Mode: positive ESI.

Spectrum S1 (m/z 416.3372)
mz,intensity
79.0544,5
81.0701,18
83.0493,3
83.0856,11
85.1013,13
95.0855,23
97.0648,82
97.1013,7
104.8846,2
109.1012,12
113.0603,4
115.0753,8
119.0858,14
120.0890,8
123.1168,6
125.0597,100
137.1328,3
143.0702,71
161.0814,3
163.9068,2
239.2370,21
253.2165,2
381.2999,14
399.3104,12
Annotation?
Composition C23H46NO5+; not identified further. Class: Fatty Acyls. It comes off at 461 s.
Fragment ions: 399.3104 = C23H43O5+ (loss of NH3); 381.2999 = C23H41O4+ (loss of H2O + NH3); 239.2370 = C16H31O+ (loss of C7H15NO4); 143.0702 = C7H11O3+; 125.0597 = C7H9O2+; 123.1168 = C9H15+; 119.0858 = C9H11+; 115.0753 = C6H11O2+; 109.1012 = C8H13+; 97.1013 = C7H13+; 97.0648 = C6H9O+; 95.0855 = C7H11+; 85.1013 = C6H13+; 83.0856 = C6H11+; 81.0701 = C6H9+; 79.0544 = C6H7+

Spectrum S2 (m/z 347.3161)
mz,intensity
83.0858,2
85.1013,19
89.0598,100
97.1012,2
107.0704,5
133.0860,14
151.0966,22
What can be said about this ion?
C20H43O4+; most likely C20H42O4 as [M+H]+. No structure assigned. It comes off at 441 s.
Fragment ions: 151.0966 = C6H15O4+ (loss of C14H28); 107.0704 = C4H11O3+; 85.1013 = C6H13+
Possible structures for C20H42O4 [M+H]+ (probability): 2-[2-(2-tetradecoxyethoxy)ethoxy]ethanol, CCCCCCCCCCCCCCOCCOCCOCCO 0.59; other 0.41

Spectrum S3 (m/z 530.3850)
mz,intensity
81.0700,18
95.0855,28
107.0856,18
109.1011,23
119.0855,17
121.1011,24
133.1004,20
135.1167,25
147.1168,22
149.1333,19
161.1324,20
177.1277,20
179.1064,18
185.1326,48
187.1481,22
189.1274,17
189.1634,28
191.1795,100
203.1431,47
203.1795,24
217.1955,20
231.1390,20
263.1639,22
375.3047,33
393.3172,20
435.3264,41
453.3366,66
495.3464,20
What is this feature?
C32H52NO5+; most likely C32H48O5 as [M+NH4]+. No structure assigned. It comes off at 455 s.
Fragment ions: 495.3464 = C32H47O4+ (loss of H2O + NH3); 453.3366 = C30H45O3+ (loss of C2H7NO2); 435.3264 = C30H43O2+ (loss of C2H9NO3); 263.1639 = C16H23O3+; 217.1955 = C16H25+; 203.1795 = C15H23+; 203.1431 = C14H19O+; 191.1795 = C14H23+; 189.1634 = C14H21+; 189.1274 = C13H17O+; 187.1481 = C14H19+; 185.1326 = C14H17+; 179.1064 = C11H15O2+; 177.1277 = C12H17O+; 161.1324 = C12H17+; 149.1333 = C11H17+; 147.1168 = C11H15+; 135.1167 = C10H15+; 133.1004 = C10H13+; 121.1011 = C9H13+; 119.0855 = C9H11+; 109.1011 = C8H13+; 107.0856 = C8H11+; 95.0855 = C7H11+; 81.0700 = C6H9+

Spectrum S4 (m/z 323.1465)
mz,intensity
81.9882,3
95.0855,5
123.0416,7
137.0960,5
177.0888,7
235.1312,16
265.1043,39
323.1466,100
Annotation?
C15H24NaO6+; most likely C15H24O6 as [M+Na]+. No structure assigned. It comes off at 477 s.
Fragment ions: 323.1466 = C15H24NaO6+ (precursor); 265.1043 = C12H18NaO5+ (loss of C3H6O); 235.1312 = C12H20NaO3+ (loss of C3H4O3); 177.0888 = C9H14NaO2+ (loss of C6H10O4); 137.0960 = C9H13O+ (loss of C6H11NaO5); 123.0416 = C5H8NaO2+; 95.0855 = C7H11+

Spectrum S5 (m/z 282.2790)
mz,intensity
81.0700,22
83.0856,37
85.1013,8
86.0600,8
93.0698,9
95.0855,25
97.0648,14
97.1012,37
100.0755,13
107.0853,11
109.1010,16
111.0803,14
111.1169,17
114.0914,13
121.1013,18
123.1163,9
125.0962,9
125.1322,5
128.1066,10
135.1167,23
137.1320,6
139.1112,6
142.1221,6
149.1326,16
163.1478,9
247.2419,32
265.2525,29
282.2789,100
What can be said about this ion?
C18H35NO, seen as [M+H]+: FA 18:1 amide. Double-bond position and branching are not determined. It comes off at 432 s.
Fragment ions: 282.2789 = C18H36NO+ (precursor); 265.2525 = C18H33O+ (loss of NH3); 247.2419 = C18H31+ (loss of H2O + NH3); 149.1326 = C11H17+ (loss of C7H19NO); 142.1221 = C8H16NO+ (loss of C10H20); 139.1112 = C9H15O+ (loss of C9H21N); 137.1320 = C10H17+ (loss of C8H19NO); 135.1167 = C10H15+ (loss of C8H21NO); 128.1066 = C7H14NO+ (loss of C11H22); 125.1322 = C9H17+ (loss of C9H19NO); 125.0962 = C8H13O+ (loss of C10H23N); 123.1163 = C9H15+ (loss of C9H21NO); 121.1013 = C9H13+ (loss of C9H23NO); 114.0914 = C6H12NO+ (loss of C12H24); 111.1169 = C8H15+ (loss of C10H21NO); 111.0803 = C7H11O+ (loss of C11H25N); 109.1010 = C8H13+ (loss of C10H23NO); 107.0853 = C8H11+ (loss of C10H25NO); 100.0755 = C5H10NO+ (loss of C13H26); 97.1012 = C7H13+ (loss of C11H23NO); 97.0648 = C6H9O+ (loss of C12H27N); 95.0855 = C7H11+ (loss of C11H25NO); 93.0698 = C7H9+ (loss of C11H27NO); 86.0600 = C4H8NO+ (loss of C14H28); 85.1013 = C6H13+ (loss of C12H23NO); 83.0856 = C6H11+ (loss of C12H25NO); 81.0700 = C6H9+

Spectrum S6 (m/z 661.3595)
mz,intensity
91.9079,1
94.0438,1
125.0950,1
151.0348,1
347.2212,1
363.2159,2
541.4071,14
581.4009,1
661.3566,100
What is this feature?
Not annotated. It comes off at 456 s.

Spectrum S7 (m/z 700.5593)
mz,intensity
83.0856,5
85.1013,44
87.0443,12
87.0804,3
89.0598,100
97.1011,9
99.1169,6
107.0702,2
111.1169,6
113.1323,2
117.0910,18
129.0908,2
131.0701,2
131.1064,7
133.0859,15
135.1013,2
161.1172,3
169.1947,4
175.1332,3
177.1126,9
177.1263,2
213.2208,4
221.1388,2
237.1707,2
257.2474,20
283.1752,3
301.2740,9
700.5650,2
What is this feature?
C36H78NO11+; most likely C36H74O11 as [M+NH4]+. No structure assigned. Class: Organooxygen compounds. It comes off at 448 s.
Fragment ions: 700.5650 = C36H78NO11+ (precursor); 301.2740 = C18H37O3+; 257.2474 = C16H33O2+; 177.1126 = C8H17O4+; 133.0859 = C6H13O3+; 131.1064 = C7H15O2+; 117.0910 = C6H13O2+; 111.1169 = C8H15+; 99.1169 = C7H15+; 97.1011 = C7H13+; 89.0598 = C4H9O2+; 87.0443 = C4H7O2+; 85.1013 = C6H13+; 83.0856 = C6H11+
Possible structures for C36H74O11 [M+NH4]+ (probability): CCCCCCCCCCCCCCCCOCCOCCOCCOCCOCCOCCOCCOCCOCCOCCO 0.50; other 0.50

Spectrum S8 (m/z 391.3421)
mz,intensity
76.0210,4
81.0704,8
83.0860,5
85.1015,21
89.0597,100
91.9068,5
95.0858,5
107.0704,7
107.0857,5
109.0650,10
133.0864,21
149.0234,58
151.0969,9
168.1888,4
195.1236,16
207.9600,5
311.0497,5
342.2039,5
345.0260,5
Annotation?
Composition C22H47O5+; not identified further. It comes off at 441 s.
Fragment ions: 195.1236 = C8H19O5+ (loss of C14H28); 151.0969 = C6H15O4+; 109.0650 = C7H9O+; 107.0857 = C8H11+; 107.0704 = C4H11O3+; 95.0858 = C7H11+; 85.1015 = C6H13+; 83.0860 = C6H11+; 81.0704 = C6H9+

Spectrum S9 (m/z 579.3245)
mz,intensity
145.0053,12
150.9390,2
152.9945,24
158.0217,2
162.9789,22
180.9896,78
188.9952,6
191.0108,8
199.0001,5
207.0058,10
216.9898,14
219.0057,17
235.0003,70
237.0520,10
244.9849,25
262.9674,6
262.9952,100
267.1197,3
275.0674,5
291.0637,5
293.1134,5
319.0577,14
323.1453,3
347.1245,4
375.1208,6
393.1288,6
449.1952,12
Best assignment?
Unknown. It comes off at 447 s.

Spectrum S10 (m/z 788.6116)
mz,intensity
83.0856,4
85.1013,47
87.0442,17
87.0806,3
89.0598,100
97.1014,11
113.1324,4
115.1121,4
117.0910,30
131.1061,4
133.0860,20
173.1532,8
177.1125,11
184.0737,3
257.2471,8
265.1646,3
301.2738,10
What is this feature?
C40H86NO13+; most likely C40H82O13 as [M+NH4]+. No structure assigned. It comes off at 443 s.
Fragment ions: 301.2738 = C18H37O3+; 257.2471 = C16H33O2+; 177.1125 = C8H17O4+; 173.1532 = C10H21O2+; 133.0860 = C6H13O3+; 117.0910 = C6H13O2+; 97.1014 = C7H13+; 89.0598 = C4H9O2+; 87.0442 = C4H7O2+; 85.1013 = C6H13+; 83.0856 = C6H11+

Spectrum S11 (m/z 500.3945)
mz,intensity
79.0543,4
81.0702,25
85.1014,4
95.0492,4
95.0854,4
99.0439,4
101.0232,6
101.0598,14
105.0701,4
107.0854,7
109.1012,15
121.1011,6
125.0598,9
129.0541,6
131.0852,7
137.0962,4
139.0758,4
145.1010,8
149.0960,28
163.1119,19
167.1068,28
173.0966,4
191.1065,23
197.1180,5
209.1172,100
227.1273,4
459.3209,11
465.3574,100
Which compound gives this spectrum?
C28H54NO6+; most likely C28H50O6 as [M+NH4]+. No structure assigned. It comes off at 482 s.
Fragment ions: 465.3574 = C28H49O5+ (loss of H2O + NH3); 227.1273 = C12H19O4+; 209.1172 = C12H17O3+; 197.1180 = C11H17O3+; 191.1065 = C12H15O2+; 173.0966 = C12H13O+; 167.1068 = C10H15O2+; 163.1119 = C11H15O+; 149.0960 = C10H13O+; 145.1010 = C11H13+; 139.0758 = C8H11O2+; 131.0852 = C10H11+; 129.0541 = C6H9O3+; 125.0598 = C7H9O2+; 121.1011 = C9H13+; 109.1012 = C8H13+; 107.0854 = C8H11+; 105.0701 = C8H9+; 101.0598 = C5H9O2+; 101.0232 = C4H5O3+; 95.0854 = C7H11+; 85.1014 = C6H13+; 81.0702 = C6H9+; 79.0543 = C6H7+

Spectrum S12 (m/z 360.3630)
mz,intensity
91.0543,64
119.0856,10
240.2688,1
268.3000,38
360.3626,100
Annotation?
[M]+ of C25H46N: Cetalkonium, CCCCCCCCCCCCCCCC[N+](C)(C)Cc1ccccc1, or an isomer much like it. Class: Benzene and substituted derivatives. It comes off at 429 s.
Fragment ions: 360.3626 = C25H46N+ (precursor); 268.3000 = C18H38N+ (loss of C7H8); 119.0856 = C9H11+; 91.0543 = C7H7+
Possible structures for C25H46N [M]+ (probability): Cetalkonium, CCCCCCCCCCCCCCCC[N+](C)(C)Cc1ccccc1 0.97; other 0.03

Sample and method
Source given for the study: Homo sapiens
MS platform: Q Exactive
Material: surface swab
Extract: ethanol
Setting: house
Title: Homechem LCMS data
Tags: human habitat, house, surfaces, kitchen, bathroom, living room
